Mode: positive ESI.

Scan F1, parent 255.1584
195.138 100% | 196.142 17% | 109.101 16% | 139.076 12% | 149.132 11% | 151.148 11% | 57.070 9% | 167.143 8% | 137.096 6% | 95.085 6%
Ion formula C14H23O4+; adduct and structure open. Estimated probability 0.99. Observed at 4.2 min.
Peaks: 195.138 C12H19O2+ loss of C2H4O2; 167.143 C11H19O+ loss of C3H4O3; 151.148 C11H19+; 149.132 C11H17+; 139.076 C8H11O2+; 137.096 C9H13O+; 109.101 C8H13+; 95.085 C7H11+; 57.070 C4H9+

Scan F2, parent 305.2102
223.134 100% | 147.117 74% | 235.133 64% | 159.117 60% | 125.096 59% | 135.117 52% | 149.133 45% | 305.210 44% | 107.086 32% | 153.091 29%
Ion formula C19H29O3+; adduct and structure open. Estimated probability 1.00. Observed at 4.4 min.
Peaks: 305.210 C19H29O3+ (precursor); 235.133 C14H19O3+ loss of C5H10; 223.134 C13H19O3+ loss of C6H10; 159.117 C12H15+; 153.091 C9H13O2+; 149.133 C11H17+; 147.117 C11H15+; 135.117 C10H15+; 125.096 C8H13O+; 107.086 C8H11+

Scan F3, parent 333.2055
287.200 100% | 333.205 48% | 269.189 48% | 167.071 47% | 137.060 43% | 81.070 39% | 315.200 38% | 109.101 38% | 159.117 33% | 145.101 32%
Likely formula C20H28O4 ([M+H]+, ion C20H29O4+). Estimated probability 0.90. Observed at 4.3 min.
Peaks: 333.205 C20H29O4+ (precursor); 287.200 C19H27O2+ loss of CH2O2; 269.189 C19H25O+ loss of CH2O2 + H2O; 167.071 C9H11O3+; 159.117 C12H15+; 145.101 C11H13+; 137.060 C8H9O2+; 109.101 C8H13+; 81.070 C6H9+
Ranked candidates for C20H28O4 [M+H]+: Marrubiin, CC1CC2OC(=O)C3(C)CCCC(C)(C23)C1(O)CCc1ccoc1: 0.13; something else: 0.87

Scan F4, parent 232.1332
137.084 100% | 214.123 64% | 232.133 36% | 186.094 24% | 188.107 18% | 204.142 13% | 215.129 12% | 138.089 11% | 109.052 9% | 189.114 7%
Likely formula C14H17NO2 ([M+H]+, ion C14H18NO2+). Estimated probability 0.93. Observed at 4.2 min.
Peaks: 232.133 C14H18NO2+ (precursor); 214.123 C14H16NO+ loss of H2O; 188.107 C12H14NO+ loss of C2H4O; 137.084 C8H11NO+•
Ranked candidates for C14H17NO2 [M+H]+: 3-(4-ethoxyanilino)cyclohex-2-en-1-one, CCOc1ccc(NC2=CC(=O)CCC2)cc1: 0.10; something else: 0.90

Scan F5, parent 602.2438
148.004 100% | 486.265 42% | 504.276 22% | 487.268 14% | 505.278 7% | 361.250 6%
taurodeoxycholic acid 3-sulfate, CC(CCC(=O)NCCS(=O)(=O)O)C1CCC2C3CCC4CC(OS(=O)(=O)O)CCC4(C)C3CC(O)C12C or a close isomer (C26H45NO9S2, [M+Na]+). Class: Steroids and steroid derivatives. Estimated probability 0.97. Observed at 4.2 min.
Peaks: 504.276 C26H43NNaO5S+ loss of H2O4S
Ranked candidates for C26H45NO9S2 [M+Na]+: taurodeoxycholic acid 3-sulfate, CC(CCC(=O)NCCS(=O)(=O)O)C1CCC2C3CCC4CC(OS(=O)(=O)O)CCC4(C)C3CC(O)C12C: 0.35; Taurochenodeoxycholic acid 3-sulfate, CC(CCC(=O)NCCS(=O)(=O)O)C1CCC2C3C(O)CC4CC(OS(=O)(=O)O)CCC4(C)C3CCC12C: 0.08; Taurochenodeoxycholic acid 7-sulfate, CC(CCC(=O)NCCS(=O)(=O)O)C1CCC2C3C(OS(=O)(=O)O)CC4CC(O)CCC4(C)C3CCC12C: 0.05; something else: 0.52

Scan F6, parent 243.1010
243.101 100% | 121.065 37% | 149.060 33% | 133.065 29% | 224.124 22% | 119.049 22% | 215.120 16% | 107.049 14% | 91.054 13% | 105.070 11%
Ion formula C15H15O3+; adduct and structure open. Class: Stilbenes. Estimated probability 1.00. Observed at 4.0 min.
Peaks: 243.101 C15H15O3+ (precursor); 149.060 C9H9O2+ loss of C6H6O; 133.065 C9H9O+; 121.065 C8H9O+; 119.049 C8H7O+; 107.049 C7H7O+; 105.070 C8H9+; 91.054 C7H7+

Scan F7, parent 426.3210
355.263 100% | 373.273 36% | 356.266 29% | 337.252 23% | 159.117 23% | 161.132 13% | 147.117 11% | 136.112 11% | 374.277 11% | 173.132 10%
Level 3: C24H40O5 | [M+NH4]+ | cholic acid or isomer | C1C(O)C2C(CC(O)C3(C)C(C(C)CCC(=O)O)CCC23)C2(C)CCC(O)CC12. Compound class: Steroids and steroid derivatives. Observed at 4.0 min.
Peaks: 373.273 C24H37O3+ loss of 2 H2O + NH3; 355.263 C24H35O2+ loss of H9NO3; 337.252 C24H33O+ loss of H11NO4; 173.132 C13H17+; 161.132 C12H17+; 159.117 C12H15+; 147.117 C11H15+

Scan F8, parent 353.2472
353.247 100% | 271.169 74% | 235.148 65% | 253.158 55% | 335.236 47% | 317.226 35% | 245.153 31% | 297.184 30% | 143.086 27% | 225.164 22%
Ion formula C24H33O2+; adduct and structure open. Class: Steroids and steroid derivatives. Estimated probability 0.99. Observed at 4.0 min.
Peaks: 353.247 C24H33O2+ (precursor); 335.236 C24H31O+ loss of H2O; 317.226 C24H29+ loss of 2 H2O; 297.184 C20H25O2+ loss of C4H8; 271.169 C18H23O2+ loss of C6H10; 253.158 C18H21O+; 245.153 C16H21O2+; 235.148 C18H19+; 225.164 C17H21+; 143.086 C11H11+

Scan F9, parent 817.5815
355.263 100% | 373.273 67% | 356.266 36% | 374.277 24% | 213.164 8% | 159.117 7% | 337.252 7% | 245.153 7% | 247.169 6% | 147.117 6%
Ion formula C48H81O10+; adduct and structure open. Class: Steroids and steroid derivatives. Estimated probability 1.00. Observed at 4.4 min.
Peaks: 373.273 C24H37O3+; 355.263 C24H35O2+; 337.252 C24H33O+; 247.169 C16H23O2+; 245.153 C16H21O2+; 213.164 C16H21+; 159.117 C12H15+; 147.117 C11H15+
Ranked candidates for C24H40O5 [2M+H]+: cholic acid, CC(CCC(=O)O)C1CCC2C3C(O)CC4CC(O)CCC4(C)C3CC(O)C12C: 0.30; something else: 0.70

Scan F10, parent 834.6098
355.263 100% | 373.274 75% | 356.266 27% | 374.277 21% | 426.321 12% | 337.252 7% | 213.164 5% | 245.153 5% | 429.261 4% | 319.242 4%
Best ion formula, uncertain: C48H84NO10+. Estimated probability 0.62. Observed at 4.4 min.
Peaks: 426.321 C24H44NO5+; 373.274 C24H37O3+; 355.263 C24H35O2+; 337.252 C24H33O+; 319.242 C24H31+; 245.153 C16H21O2+; 213.164 C16H21+

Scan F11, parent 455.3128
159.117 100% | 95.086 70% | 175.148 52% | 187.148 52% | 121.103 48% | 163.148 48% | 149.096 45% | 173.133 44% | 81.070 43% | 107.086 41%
Ion formula C29H43O4+; adduct and structure open. Estimated probability 1.00. Observed at 4.4 min.
Peaks: 187.148 C14H19+; 175.148 C13H19+; 173.133 C13H17+; 163.148 C12H19+; 159.117 C12H15+; 149.096 C10H13O+; 107.086 C8H11+; 95.086 C7H11+; 81.070 C6H9+

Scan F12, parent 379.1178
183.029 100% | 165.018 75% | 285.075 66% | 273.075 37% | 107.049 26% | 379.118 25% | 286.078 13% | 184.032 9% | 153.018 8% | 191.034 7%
Likely formula C22H18O6 ([M+H]+, ion C22H19O6+). Class: Diarylheptanoids. Estimated probability 1.00. Observed at 4.3 min.
Peaks: 379.118 C22H19O6+ (precursor); 285.075 C16H13O5+ loss of C6H6O; 273.075 C15H13O5+; 191.034 C10H7O4+; 183.029 C8H7O5+; 165.018 C8H5O4+; 153.018 C7H5O4+; 107.049 C7H7O+
Ranked candidates for C22H18O6 [M+H]+: Phelligrin A, O=C1CC(c2ccc(O)cc2)Oc2cc(O)c(Cc3ccccc3O)c(O)c21: 0.13; O=C1CC(c2ccc(O)cc2)Oc2c(Cc3ccccc3O)c(O)cc(O)c21 (in silico): 0.04; something else: 0.83

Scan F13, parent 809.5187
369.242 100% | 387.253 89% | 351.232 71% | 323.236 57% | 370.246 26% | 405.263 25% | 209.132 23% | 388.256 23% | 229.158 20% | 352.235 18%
Ion formula C48H73O10+; adduct and structure open. Class: Steroids and steroid derivatives. Estimated probability 0.98. Observed at 3.9 min.
Peaks: 405.263 C24H37O5+; 387.253 C24H35O4+; 369.242 C24H33O3+; 351.232 C24H31O2+; 323.236 C23H31O+; 229.158 C16H21O+; 209.132 C16H17+

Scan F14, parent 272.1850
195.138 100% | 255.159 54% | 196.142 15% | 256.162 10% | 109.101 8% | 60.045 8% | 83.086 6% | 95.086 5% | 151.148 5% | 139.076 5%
Likely formula C14H22O4 ([M+NH4]+, ion C14H26NO4+). Estimated probability 0.97. Observed at 4.2 min.
Peaks: 255.159 C14H23O4+ loss of NH3; 195.138 C12H19O2+ loss of C2H7NO2; 151.148 C11H19+; 139.076 C8H11O2+; 109.101 C8H13+; 95.086 C7H11+; 83.086 C6H11+
Ranked candidates for C14H22O4 [M+NH4]+: CCC1(C(C)C)OC(=O)C(=C(C)OC(C)=O)C1C: 0.17; CC(C)(C)CC(C)(C)C1=CC(=O)OC1CC(=O)O: 0.06; CCC1(CC)OC(=O)C(=C(C)OC(C)=O)C1(C)C: 0.05; something else: 0.72

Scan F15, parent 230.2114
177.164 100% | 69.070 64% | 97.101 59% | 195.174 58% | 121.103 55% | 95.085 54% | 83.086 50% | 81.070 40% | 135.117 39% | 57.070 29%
Ion formula C13H28NO2+; adduct and structure open. Class: Fatty Acyls. Estimated probability 0.99. Observed at 3.9 min.
Peaks: 195.174 C13H23O+ loss of H2O + NH3; 177.164 C13H21+ loss of 2 H2O + NH3; 135.117 C10H15+ loss of C3H13NO2; 97.101 C7H13+; 95.085 C7H11+; 83.086 C6H11+; 81.070 C6H9+; 69.070 C5H9+; 57.070 C4H9+

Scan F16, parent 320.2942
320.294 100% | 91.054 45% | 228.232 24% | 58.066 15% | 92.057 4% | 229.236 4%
Likely formula C21H38NO ([M]+, ion C21H38NO+). Class: Benzene and substituted derivatives. Estimated probability 0.94. Observed at 3.9 min.
Peaks: 320.294 C21H38NO+ (precursor); 228.232 C14H30NO+ loss of C7H8; 91.054 C7H7+; 58.066 C3H8N+
Ranked candidates for C21H38NO [M]+: benzyl-(12-hydroxydodecyl)-dimethylazanium, C[N+](C)(CCCCCCCCCCCCO)Cc1ccccc1: 0.49; benzyl-(11-hydroxydodecyl)-dimethylazanium, CC(O)CCCCCCCCCC[N+](C)(C)Cc1ccccc1: 0.08; benzyl-(2-hydroxydodecyl)-dimethylazanium, CCCCCCCCCCC(O)C[N+](C)(C)Cc1ccccc1: 0.05; something else: 0.38

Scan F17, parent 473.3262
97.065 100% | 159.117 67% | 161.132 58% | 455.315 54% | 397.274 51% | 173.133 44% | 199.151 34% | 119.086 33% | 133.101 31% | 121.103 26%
Ion formula C29H45O5+; adduct and structure open. Estimated probability 1.00. Observed at 4.3 min.
Peaks: 455.315 C29H43O4+ loss of H2O; 397.274 C26H37O3+ loss of C3H8O2; 173.133 C13H17+; 161.132 C12H17+; 159.117 C12H15+; 133.101 C10H13+; 119.086 C9H11+; 97.065 C6H9O+

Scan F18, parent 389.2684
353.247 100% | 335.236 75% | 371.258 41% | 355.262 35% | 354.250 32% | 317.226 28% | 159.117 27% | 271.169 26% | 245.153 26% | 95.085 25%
Ion formula C24H37O4+; adduct and structure open. Class: Steroids and steroid derivatives. Estimated probability 1.00. Observed at 4.0 min.
Peaks: 371.258 C24H35O3+ loss of H2O; 353.247 C24H33O2+ loss of 2 H2O; 335.236 C24H31O+ loss of 3 H2O; 317.226 C24H29+ loss of H8O4; 271.169 C18H23O2+; 245.153 C16H21O2+; 159.117 C12H15+; 95.085 C7H11+

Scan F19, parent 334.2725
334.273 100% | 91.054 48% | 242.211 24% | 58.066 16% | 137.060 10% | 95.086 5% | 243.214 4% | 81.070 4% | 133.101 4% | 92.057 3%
Likely formula C21H36NO2 ([M]+, ion C21H36NO2+). Class: Benzene and substituted derivatives. Estimated probability 0.91. Observed at 3.9 min.
Peaks: 334.273 C21H36NO2+ (precursor); 242.211 C14H28NO2+ loss of C7H8; 137.060 C8H9O2+; 133.101 C10H13+; 95.086 C7H11+; 91.054 C7H7+; 81.070 C6H9+; 58.066 C3H8N+
Ranked candidates for C21H36NO2 [M]+: C[N+](C)(CCCCCCCCCCCC(=O)O)Cc1ccccc1 (in silico): 0.22; something else: 0.78

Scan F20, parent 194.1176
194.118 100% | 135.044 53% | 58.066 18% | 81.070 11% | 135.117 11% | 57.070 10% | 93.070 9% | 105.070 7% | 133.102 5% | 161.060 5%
Ion formula C11H16NO2+; adduct and structure open. Estimated probability 1.00. Observed at 4.2 min.
Peaks: 194.118 C11H16NO2+ (precursor); 135.117 C10H15+ loss of CHNO2; 135.044 C8H7O2+ loss of C3H9N; 133.102 C10H13+ loss of CH3NO2; 105.070 C8H9+ loss of C3H7NO2; 93.070 C7H9+; 81.070 C6H9+; 58.066 C3H8N+; 57.070 C4H9+
Ranked candidates for C11H16NO2 [M]+: (4-carboxyphenyl)methyl-trimethylazanium, C[N+](C)(C)Cc1ccc(C(=O)O)cc1: 0.30; something else: 0.70

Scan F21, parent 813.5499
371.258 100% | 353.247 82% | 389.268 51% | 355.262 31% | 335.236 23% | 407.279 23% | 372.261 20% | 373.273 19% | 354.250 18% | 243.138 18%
Ion formula C48H77O10+; adduct and structure open. Class: Steroids and steroid derivatives. Estimated probability 0.99. Observed at 4.1 min.
Peaks: 407.279 C24H39O5+; 389.268 C24H37O4+; 373.273 C24H37O3+; 371.258 C24H35O3+; 355.262 C24H35O2+; 353.247 C24H33O2+; 335.236 C24H31O+; 243.138 C16H19O2+

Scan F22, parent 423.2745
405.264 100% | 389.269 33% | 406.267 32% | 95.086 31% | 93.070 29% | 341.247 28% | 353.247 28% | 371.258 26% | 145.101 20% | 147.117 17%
Likely formula C24H38O6 ([M+H]+, ion C24H39O6+). Estimated probability 0.95. Observed at 4.3 min.
Peaks: 405.264 C24H37O5+ loss of H2O; 341.247 C23H33O2+ loss of CH6O4; 147.117 C11H15+; 145.101 C11H13+; 95.086 C7H11+; 93.070 C7H9+

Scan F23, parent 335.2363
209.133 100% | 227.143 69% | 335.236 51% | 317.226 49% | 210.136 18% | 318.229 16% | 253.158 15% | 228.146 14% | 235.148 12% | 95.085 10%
Best ion formula, uncertain: C24H31O+. Estimated probability 0.85. Observed at 4.1 min.
Peaks: 335.236 C24H31O+ (precursor); 317.226 C24H29+ loss of H2O; 253.158 C18H21O+ loss of C6H10; 235.148 C18H19+; 227.143 C16H19O+; 209.133 C16H17+; 95.085 C7H11+

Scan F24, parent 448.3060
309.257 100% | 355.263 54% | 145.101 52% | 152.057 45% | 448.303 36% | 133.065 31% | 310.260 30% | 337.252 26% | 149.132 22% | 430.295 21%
Ion formula C26H42NO5+; adduct and structure open. Class: Steroids and steroid derivatives. Estimated probability 1.00. Observed at 4.2 min.
Peaks: 448.303 C26H42NO5+ (precursor); 430.295 C26H40NO4+ loss of H2O; 355.263 C24H35O2+ loss of C2H7NO3; 337.252 C24H33O+; 309.257 C23H33+; 152.057 C4H10NO5+; 149.132 C11H17+; 145.101 C11H13+; 133.065 C9H9O+

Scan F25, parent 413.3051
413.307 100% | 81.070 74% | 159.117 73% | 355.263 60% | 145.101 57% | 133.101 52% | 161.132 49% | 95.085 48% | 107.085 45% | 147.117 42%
Ion formula C27H41O3+; adduct and structure open. Class: Steroids and steroid derivatives. Estimated probability 1.00. Observed at 4.0 min.
Peaks: 413.307 C27H41O3+ (precursor); 355.263 C24H35O2+ loss of C3H6O; 161.132 C12H17+; 159.117 C12H15+; 147.117 C11H15+; 145.101 C11H13+; 133.101 C10H13+; 107.085 C8H11+; 95.085 C7H11+; 81.070 C6H9+
Ranked candidates for C27H44O5 [M+H-2H2O]+: CC(=CCCC(C)C1CCC2C3C(O)CC4CC(O)CCC4(C)C3CC(O)C12C)C(=O)O: 0.12; something else: 0.88

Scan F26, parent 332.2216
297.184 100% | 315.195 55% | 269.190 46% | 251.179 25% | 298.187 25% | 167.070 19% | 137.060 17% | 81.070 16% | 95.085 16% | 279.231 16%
Likely formula C20H26O3 ([M+NH4]+, ion C20H30NO3+). Estimated probability 0.91. Observed at 4.0 min.
Peaks: 315.195 C20H27O3+ loss of NH3; 297.184 C20H25O2+ loss of H2O + NH3; 269.190 C19H25O+ loss of CH5NO2; 251.179 C19H23+ loss of CH7NO3; 167.070 C9H11O3+; 137.060 C8H9O2+; 95.085 C7H11+; 81.070 C6H9+

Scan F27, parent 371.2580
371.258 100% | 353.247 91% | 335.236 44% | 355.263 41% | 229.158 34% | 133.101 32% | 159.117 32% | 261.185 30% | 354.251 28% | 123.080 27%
Ion formula C24H35O3+; adduct and structure open. Class: Steroids and steroid derivatives. Estimated probability 1.00. Observed at 4.1 min.
Peaks: 371.258 C24H35O3+ (precursor); 353.247 C24H33O2+ loss of H2O; 335.236 C24H31O+ loss of 2 H2O; 261.185 C17H25O2+; 229.158 C16H21O+; 159.117 C12H15+; 133.101 C10H13+; 123.080 C8H11O+

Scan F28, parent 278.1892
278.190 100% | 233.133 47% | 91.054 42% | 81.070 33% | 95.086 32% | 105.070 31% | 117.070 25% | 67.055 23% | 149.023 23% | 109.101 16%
Ion formula C20H24N+; adduct and structure open. Class: Dibenzocycloheptenes. Estimated probability 1.00. Observed at 4.3 min.
Peaks: 278.190 C20H24N+ (precursor); 233.133 C18H17+ loss of C2H7N; 117.070 C9H9+; 109.101 C8H13+; 105.070 C8H9+; 95.086 C7H11+; 91.054 C7H7+; 81.070 C6H9+; 67.055 C5H7+

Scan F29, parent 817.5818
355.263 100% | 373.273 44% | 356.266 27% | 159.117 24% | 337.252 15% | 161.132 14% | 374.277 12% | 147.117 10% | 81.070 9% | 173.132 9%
Ion formula C48H81O10+; adduct and structure open. Class: Steroids and steroid derivatives. Estimated probability 1.00. Observed at 4.0 min.
Peaks: 373.273 C24H37O3+; 355.263 C24H35O2+; 337.252 C24H33O+; 173.132 C13H17+; 161.132 C12H17+; 159.117 C12H15+; 147.117 C11H15+; 81.070 C6H9+
Ranked candidates for C24H40O5 [2M+H]+: Muricholic acid, CC(CCC(=O)O)C1CCC2C3C(O)C(O)C4CC(O)CCC4(C)C3CCC12C: 0.30; something else: 0.70

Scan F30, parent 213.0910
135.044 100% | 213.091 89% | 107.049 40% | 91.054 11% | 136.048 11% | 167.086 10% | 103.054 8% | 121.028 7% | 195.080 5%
Ion formula C14H13O2+; adduct and structure open. Class: Stilbenes. Estimated probability 1.00. Observed at 4.1 min.
Peaks: 213.091 C14H13O2+ (precursor); 195.080 C14H11O+ loss of H2O; 167.086 C13H11+ loss of CH2O2; 135.044 C8H7O2+ loss of C6H6; 121.028 C7H5O2+ loss of C7H8; 107.049 C7H7O+; 103.054 C8H7+; 91.054 C7H7+

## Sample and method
Species: Mus musculus
MS platform: Q-Exactive
Preparation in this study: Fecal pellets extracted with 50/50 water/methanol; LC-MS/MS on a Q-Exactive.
Sample: dose: 8 weeks; material: feces; time: collection 15; medium: high-fat diet; setting: On counter; latitude and longitude as deposited: 32.84 N, 117.26 W; treatment: room air control; cage: 4; extract: 50/50 water/methanol; genotype: LDLR knockout
Dataset: Mouse Fecal Metabolites
Keywords: Mouse, Fecal, Feces
